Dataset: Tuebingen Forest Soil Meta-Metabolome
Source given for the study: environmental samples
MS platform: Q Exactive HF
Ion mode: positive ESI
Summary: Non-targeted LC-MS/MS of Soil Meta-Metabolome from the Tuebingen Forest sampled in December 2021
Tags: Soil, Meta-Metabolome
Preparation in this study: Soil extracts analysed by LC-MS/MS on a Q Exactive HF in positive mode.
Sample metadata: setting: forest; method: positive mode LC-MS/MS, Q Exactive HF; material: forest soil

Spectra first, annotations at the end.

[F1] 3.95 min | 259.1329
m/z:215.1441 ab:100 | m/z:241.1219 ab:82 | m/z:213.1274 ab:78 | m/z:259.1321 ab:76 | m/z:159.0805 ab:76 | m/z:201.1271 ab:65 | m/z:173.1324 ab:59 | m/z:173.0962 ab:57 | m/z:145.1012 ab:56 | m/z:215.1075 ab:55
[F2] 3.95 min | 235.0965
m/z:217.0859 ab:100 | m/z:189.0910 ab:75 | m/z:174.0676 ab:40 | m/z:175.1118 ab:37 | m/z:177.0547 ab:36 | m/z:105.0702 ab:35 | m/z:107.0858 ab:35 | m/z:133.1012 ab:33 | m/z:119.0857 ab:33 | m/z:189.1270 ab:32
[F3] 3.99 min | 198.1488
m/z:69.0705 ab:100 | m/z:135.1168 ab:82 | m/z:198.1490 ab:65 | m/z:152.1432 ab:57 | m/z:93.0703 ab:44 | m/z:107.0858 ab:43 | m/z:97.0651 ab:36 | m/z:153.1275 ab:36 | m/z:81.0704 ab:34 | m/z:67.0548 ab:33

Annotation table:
F1 (259.1329): Ion formula C16H19O3+; adduct and structure open.
Peaks:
  159.0805 C11H11O+
  173.0962 C12H13O+ (C4H6O2 lost)
  173.1324 C13H17+ (C3H2O3 lost)
  201.1271 C14H17O+ (C2H2O2 lost)
  213.1274 C15H17O+ (CH2O2 lost)
  215.1075 C14H15O2+ (C2H4O lost)
  215.1441 C15H19O+ (CO2 lost)
  241.1219 C16H17O2+ (H2O lost)
  259.1321 precursor
F2 (235.0965): Ion formula C13H15O4+; adduct and structure open.
Peaks:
  105.0702 C8H9+
  107.0858 C8H11+
  119.0857 C9H11+
  174.0676 C11H10O2+•
  177.0547 C10H9O3+ (C3H6O lost)
  189.0910 C12H13O2+ (CH2O2 lost)
  217.0859 C13H13O3+ (H2O lost)
F3 (198.1488): Ion formula C11H20NO2+; adduct and structure open. (p = 1.00).
Peaks:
  67.0548 C5H7+
  69.0705 C5H9+
  81.0704 C6H9+
  93.0703 C7H9+
  97.0651 C6H9O+
  107.0858 C8H11+ (C3H9NO2 lost)
  135.1168 C10H15+ (CH5NO2 lost)
  152.1432 C10H18N+ (CH2O2 lost)
  153.1275 C10H17O+ (CH3NO lost)
  198.1490 precursor
